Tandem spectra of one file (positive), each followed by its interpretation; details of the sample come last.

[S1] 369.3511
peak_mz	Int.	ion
369.3513	1000	C27H45+ (precursor)
161.1323	292	C12H17+
147.1167	257	C11H15+
135.1168	227	C10H15+
109.1012	156	C8H13+
184.0733	150
81.0699	127	C6H9+
175.1478	115	C13H19+
243.2101	100	C18H27+
95.0856	89	C7H11+
71.0857	89	C5H11+
97.1013	83	C7H13+
259.2429	81	C19H31+
149.1326	77	C11H17+
57.0701	73	C4H9+
123.1165	64	C9H15+
189.1650	63
92.0798	62
257.2270	61	C19H29+
217.1960	59	C16H25+
287.2742	58	C21H35+ (loss of C6H10)
93.0698	56	C7H9+
Formula only (level 4): ion C27H45+; adduct uncertain. Retention time: 816 s.

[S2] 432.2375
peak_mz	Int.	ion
105.0699	1000	C8H9+
121.0648	277	C8H9O+
184.0734	144	C9H12O4+•
387.1800	68	C22H27O6+ (loss of C2H7N)
129.0553	64	C6H9O3+
267.1231	55	C14H19O5+
147.0656	54	C6H11O4+
69.0336	49	C4H5O+
119.0492	31
Ion formula probably C24H34NO6+. (p = 0.65). Retention time: 836 s.

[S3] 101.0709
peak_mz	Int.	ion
59.0606	1000	C2H7N2+ (loss of C2H2O)
60.0446	998	C2H6NO+ (loss of C2H3N)
101.0710	235	C4H9N2O+ (precursor)
56.0498	224	C3H6N+ (loss of CH3NO)
84.0809	99
58.0653	86	C3H8N+ (loss of HNCO)
59.9305	52
55.0545	44
70.0652	42
84.0443	40	C4H6NO+ (loss of NH3)
57.0451	39
58.0529	28
83.0604	25
98.0070	24
84.0683	23
Ion formula probably C4H9N2O+. (p = 0.88). Retention time: 846 s.

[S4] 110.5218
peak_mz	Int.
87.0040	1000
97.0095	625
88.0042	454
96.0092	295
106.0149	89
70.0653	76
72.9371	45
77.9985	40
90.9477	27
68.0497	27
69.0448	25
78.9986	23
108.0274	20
No annotation. Retention time: 848 s.

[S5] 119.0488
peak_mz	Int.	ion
91.0542	1000	C7H7+ (loss of CO)
119.0491	825	C8H7O+ (precursor)
109.0648	250
65.0387	98	C5H5+ (loss of C3H2O)
96.0444	74
59.9305	73
117.0700	42
78.0340	25
67.0542	23
Composition C8H7O+; not identified further. (p = 1.00). Retention time: 817 s.

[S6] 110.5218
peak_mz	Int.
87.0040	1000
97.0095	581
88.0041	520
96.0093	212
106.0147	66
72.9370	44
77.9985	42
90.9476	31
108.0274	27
No confident match or formula. Retention time: 832 s.

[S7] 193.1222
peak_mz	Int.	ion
193.1223	1000	C12H17O2+ (precursor)
137.0597	147	C8H9O2+ (loss of C4H8)
57.0702	131	C4H9+
175.1478	20
109.0652	16	C7H9O+ (loss of C5H8O)
92.0811	11
133.1015	11	C10H13+ (loss of C2H4O2)
152.0700	11
95.0852	9	C7H11+ (loss of C5H6O2)
128.9738	9
119.0859	9	C9H11+ (loss of C3H6O2)
109.1011	9	C8H13+ (loss of C4H4O2)
147.1166	8	C11H15+ (loss of CH2O2)
123.1163	7	C9H15+ (loss of C3H2O2)
Composition C12H17O2+; not identified further. (p = 1.00). Retention time: 837 s.

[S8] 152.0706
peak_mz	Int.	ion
152.0706	1000	C8H10NO2+ (precursor)
110.0601	773	C6H8NO+ (loss of C2H2O)
97.0096	60
71.9293	45
128.9747	41
146.9746	34
96.0891	33
124.0479	31
81.0696	27
109.8767	24
93.0698	23
Ion C8H10NO2+, likely [M+H]+ of C8H9NO2; structure open. (p = 0.97). Retention time: 818 s.
Candidates for C8H9NO2 [M+H]+, with the chance of each: Acetaminophen, CC(=O)Nc1ccc(O)cc1 (18%) | none of these (82%)

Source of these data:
Source: Homo sapiens
Preparation in this study: UHPLC-MS/MS on Vanquish with Q-Exactive Orbitrap, positive polarity, data-dependent MS2 with different intensity/exclusion settings (IE0, IE1, IE2); pooled reference materials.
Method: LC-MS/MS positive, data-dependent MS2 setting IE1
Material: saliva
Study: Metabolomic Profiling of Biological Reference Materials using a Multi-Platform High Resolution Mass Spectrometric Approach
Keywords: Metabolomics, Biofluid
Accession: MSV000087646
